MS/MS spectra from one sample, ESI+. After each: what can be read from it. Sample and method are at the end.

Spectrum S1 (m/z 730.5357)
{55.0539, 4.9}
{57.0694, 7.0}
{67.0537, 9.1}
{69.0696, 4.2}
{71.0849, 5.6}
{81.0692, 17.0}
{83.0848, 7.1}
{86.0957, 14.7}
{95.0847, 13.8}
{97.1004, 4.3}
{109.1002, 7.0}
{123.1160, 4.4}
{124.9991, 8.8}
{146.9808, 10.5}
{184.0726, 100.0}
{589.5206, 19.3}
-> The ion is C40H77NO8P+. Likely class: Glycerophospholipids. Confidence 1.00. Eluted at 863 s.

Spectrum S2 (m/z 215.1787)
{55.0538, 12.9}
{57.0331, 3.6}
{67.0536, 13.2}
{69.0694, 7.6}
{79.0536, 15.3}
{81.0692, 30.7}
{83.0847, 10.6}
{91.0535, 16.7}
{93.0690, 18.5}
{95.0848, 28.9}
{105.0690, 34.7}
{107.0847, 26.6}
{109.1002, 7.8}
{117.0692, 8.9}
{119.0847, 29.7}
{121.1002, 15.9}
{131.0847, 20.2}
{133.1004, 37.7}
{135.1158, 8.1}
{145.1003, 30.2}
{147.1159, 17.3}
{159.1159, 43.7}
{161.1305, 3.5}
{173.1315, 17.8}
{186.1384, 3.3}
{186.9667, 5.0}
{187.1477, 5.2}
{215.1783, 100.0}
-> The ion is C16H23+. Confidence 1.00. Eluted at 837 s.

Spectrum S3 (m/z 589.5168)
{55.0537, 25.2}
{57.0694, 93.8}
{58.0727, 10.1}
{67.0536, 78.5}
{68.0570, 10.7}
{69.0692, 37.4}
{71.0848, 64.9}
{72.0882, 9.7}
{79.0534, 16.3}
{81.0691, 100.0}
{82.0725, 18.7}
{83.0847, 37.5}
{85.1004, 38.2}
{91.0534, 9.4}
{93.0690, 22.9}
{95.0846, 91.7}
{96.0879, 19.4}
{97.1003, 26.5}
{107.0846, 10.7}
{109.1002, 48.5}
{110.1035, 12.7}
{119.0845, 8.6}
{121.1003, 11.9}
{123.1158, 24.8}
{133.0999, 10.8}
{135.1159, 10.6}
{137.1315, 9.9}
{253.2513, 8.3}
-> The ion is C38H69O4+. Likely class: Glycerolipids. Confidence 0.99. Eluted at 886 s.

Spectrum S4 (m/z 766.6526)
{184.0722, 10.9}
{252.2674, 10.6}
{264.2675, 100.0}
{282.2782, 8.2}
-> Ion C46H88NO7+, likely [M+H-H2O]+ of C46H89NO8; structure open. Confidence 0.95. Eluted at 915 s.

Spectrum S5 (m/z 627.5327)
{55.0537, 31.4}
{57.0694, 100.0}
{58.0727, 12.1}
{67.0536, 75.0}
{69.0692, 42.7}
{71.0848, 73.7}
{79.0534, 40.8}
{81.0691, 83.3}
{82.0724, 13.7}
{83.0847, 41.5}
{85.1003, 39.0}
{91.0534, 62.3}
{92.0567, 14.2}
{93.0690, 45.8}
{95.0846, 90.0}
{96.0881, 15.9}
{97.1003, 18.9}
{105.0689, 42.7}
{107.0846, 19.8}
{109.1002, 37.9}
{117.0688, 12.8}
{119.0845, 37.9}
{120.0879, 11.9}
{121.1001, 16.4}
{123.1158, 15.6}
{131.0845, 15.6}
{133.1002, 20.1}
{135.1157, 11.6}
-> Best ion formula, uncertain: C41H71O4+. Confidence 0.51. Eluted at 911 s.

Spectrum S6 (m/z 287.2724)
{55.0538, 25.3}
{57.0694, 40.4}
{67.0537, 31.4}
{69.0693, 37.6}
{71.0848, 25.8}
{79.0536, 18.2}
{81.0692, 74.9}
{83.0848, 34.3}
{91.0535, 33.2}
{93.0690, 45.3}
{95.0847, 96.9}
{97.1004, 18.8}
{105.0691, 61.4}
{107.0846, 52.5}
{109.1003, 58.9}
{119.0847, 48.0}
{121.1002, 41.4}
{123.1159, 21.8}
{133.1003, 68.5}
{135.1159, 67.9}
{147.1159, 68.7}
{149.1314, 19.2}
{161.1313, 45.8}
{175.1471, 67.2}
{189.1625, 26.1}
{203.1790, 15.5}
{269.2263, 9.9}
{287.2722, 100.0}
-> The ion is C21H35+. Confidence 0.99. Eluted at 837 s.

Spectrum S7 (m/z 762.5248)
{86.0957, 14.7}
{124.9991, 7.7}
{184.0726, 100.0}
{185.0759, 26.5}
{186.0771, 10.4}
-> Ion C40H77NO10P+, likely [M+H]+ of C40H76NO10P; structure open. Likely class: Glycerophospholipids. Confidence 0.99. Eluted at 917 s.

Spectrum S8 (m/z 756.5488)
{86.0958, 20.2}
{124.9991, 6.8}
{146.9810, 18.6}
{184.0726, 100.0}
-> [M+H]+ of PC 34:3, C42H78NO8P. Confidence 0.95. Eluted at 876 s.

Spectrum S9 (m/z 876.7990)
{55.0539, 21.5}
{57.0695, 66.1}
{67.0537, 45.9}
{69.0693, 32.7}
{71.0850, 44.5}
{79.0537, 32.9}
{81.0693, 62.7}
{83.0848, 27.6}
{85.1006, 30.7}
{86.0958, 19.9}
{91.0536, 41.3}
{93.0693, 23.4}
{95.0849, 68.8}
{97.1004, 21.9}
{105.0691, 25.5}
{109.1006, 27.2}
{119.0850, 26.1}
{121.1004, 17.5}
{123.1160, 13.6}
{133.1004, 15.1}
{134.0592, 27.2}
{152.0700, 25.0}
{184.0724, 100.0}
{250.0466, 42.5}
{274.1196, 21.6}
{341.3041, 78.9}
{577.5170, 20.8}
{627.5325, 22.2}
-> Precursor ion composition C55H106NO6+; no structure assigned. Eluted at 885 s.

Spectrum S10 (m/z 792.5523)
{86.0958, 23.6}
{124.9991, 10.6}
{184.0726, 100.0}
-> The ion is C45H79NO8P+. Likely class: Glycerophospholipids. Confidence 0.99. Eluted at 880 s.

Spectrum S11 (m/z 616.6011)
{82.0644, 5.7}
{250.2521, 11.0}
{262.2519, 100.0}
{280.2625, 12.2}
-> Ion C41H78NO2+, likely [M+H-H2O]+ of C41H79NO3; structure open. Likely class: Fatty Acyls. Confidence 0.97. Eluted at 869 s.

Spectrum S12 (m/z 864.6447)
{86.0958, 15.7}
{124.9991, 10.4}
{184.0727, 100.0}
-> [M+H]+ of PC 42:5, C50H90NO8P (rule-based lipid annotation). Only the total of carbons and double bonds is known. Eluted at 874 s.

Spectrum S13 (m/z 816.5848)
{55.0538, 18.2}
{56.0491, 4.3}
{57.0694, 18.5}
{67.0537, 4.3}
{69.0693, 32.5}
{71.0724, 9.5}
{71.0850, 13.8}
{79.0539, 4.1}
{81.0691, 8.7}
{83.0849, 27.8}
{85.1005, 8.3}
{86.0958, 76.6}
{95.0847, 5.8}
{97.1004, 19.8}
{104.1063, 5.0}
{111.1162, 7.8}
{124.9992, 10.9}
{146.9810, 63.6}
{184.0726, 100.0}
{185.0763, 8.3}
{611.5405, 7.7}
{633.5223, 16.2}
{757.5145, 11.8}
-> The ion is C46H84NNaO7P+. Likely class: Glycerophospholipids. This ion alone may not settle the call. Confidence 0.95. Eluted at 914 s.

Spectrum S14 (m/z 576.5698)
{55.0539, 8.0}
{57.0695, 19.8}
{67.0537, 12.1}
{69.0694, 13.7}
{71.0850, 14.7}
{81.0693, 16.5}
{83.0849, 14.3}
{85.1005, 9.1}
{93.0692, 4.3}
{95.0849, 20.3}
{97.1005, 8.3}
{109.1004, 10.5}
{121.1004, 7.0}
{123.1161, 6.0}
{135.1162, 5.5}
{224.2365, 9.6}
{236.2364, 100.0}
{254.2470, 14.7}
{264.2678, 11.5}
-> The ion is C38H74NO2+. Confidence 0.99. Eluted at 913 s.

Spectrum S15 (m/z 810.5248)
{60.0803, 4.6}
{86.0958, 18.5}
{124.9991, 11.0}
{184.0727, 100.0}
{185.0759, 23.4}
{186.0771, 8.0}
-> The ion is C44H77NO10P+. Likely class: Glycerophospholipids. Confidence 1.00. Eluted at 856 s.
Possible structures (probability): CCCCCCCCCCCCCCCC(=O)OCC(COP(=O)([O-])OCC[N+](C)(C)C)OC(=O)CCCC=CCC1C=CC(=O)C1=CC1OC1CCCCC as [M+H]+ 0.10; CCCCCC(=O)C=CC=CCCCCCCCC(=O)OCC(COP(=O)(O)OCC[N+](C)(C)C)OC(=O)CCCCCCCCc1oc(CCC)c(C)c1C as [M+H]+ 0.09; CCC=CCC(O)C=CC=CCCCCCCCC(=O)OC(COC(=O)CCCCCCCCc1oc(CCC)c(C)c1C)COP(=O)(O)OCC[N+](C)(C)C as [M+H]+ 0.07; CCC=CCC=CC=CC(O)CCCCCCCC(=O)OC(COC(=O)CCCCCCCCc1oc(CCC)c(C)c1C)COP(=O)(O)OCC[N+](C)(C)C as [M+H]+ 0.07; CCCCCC=CC=CC(=O)CCCCCCCC(=O)OCC(COP(=O)(O)OCC[N+](C)(C)C)OC(=O)CCCCCCCCc1oc(CCC)c(C)c1C as [M+H]+ 0.07; not listed 0.60

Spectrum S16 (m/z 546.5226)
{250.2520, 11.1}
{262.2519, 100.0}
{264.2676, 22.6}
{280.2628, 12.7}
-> Ion C36H68NO2+, likely [M+H-H2O]+ of C36H69NO3; structure open. Confidence 0.96. Eluted at 846 s.

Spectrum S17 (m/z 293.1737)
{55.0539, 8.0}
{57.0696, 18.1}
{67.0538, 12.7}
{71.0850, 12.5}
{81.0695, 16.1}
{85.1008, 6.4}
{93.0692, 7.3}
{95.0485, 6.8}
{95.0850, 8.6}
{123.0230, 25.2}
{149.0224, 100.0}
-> Ion C17H25O4+, likely [M+H]+ of C17H24O4; structure open. Likely class: Benzene and substituted derivatives. Confidence 0.95. Eluted at 907 s.

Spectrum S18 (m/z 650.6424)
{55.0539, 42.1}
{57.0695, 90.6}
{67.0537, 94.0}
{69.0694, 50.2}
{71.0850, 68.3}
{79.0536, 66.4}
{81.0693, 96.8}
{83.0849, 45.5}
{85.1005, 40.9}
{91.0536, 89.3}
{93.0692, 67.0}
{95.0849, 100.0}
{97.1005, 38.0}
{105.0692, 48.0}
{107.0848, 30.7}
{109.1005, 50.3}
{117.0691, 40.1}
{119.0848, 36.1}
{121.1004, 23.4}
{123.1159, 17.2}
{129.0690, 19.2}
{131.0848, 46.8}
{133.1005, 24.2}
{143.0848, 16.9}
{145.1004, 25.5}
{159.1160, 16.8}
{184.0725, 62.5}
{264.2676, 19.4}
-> Formula only (level 4): C42H83NO3, [M+H]+. Eluted at 867 s.

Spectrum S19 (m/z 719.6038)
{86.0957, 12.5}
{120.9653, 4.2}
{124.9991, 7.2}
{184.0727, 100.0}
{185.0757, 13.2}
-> Fragments are those of a sphingomyelin. Mass fits SM 35:0;O2, C40H83N2O6P, as [M+H]+. Only the total of carbons and double bonds is known. Eluted at 854 s.

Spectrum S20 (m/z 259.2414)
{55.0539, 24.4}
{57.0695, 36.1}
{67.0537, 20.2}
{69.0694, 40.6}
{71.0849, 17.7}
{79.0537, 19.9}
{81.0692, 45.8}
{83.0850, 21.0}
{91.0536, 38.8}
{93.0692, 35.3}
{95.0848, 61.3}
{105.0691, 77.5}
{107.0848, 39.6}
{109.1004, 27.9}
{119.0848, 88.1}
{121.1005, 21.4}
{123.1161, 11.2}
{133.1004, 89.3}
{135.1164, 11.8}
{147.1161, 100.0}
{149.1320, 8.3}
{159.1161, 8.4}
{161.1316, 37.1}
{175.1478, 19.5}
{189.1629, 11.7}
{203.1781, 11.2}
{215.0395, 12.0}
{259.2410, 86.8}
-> The ion is C19H31+. Confidence 0.95. Eluted at 837 s.

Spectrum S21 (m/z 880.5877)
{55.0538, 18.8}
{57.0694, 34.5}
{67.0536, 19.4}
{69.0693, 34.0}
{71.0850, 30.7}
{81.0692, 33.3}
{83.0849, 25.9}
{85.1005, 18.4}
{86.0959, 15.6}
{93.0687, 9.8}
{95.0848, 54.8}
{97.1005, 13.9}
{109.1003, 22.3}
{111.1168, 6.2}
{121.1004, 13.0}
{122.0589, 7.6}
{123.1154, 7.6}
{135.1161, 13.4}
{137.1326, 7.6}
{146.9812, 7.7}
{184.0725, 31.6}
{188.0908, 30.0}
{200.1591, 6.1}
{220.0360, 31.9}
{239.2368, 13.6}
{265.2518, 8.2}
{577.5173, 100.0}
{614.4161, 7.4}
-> Ion C45H87NO13P+, likely [M+H]+ of C45H86NO13P; structure open. Likely class: Glycerophospholipids. Confidence 0.99. Eluted at 846 s.
Possible structures for C45H86NO13P [M+H]+ (probability): CCCCCCCCC=CCCCCCCCC(=O)OC(COC(=O)CCCCCCCCCCCCCCC)COP(=O)(O)OCCNCC1(O)OCC(O)C(O)C1O 0.30; not listed 0.70

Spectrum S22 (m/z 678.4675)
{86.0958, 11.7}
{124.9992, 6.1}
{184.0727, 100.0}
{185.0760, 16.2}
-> The ion is C35H69NO9P+. Likely class: Glycerophospholipids. Confidence 0.98. Eluted at 836 s.

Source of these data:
Acquired on: Orbitrap Fusion Lumos
Sample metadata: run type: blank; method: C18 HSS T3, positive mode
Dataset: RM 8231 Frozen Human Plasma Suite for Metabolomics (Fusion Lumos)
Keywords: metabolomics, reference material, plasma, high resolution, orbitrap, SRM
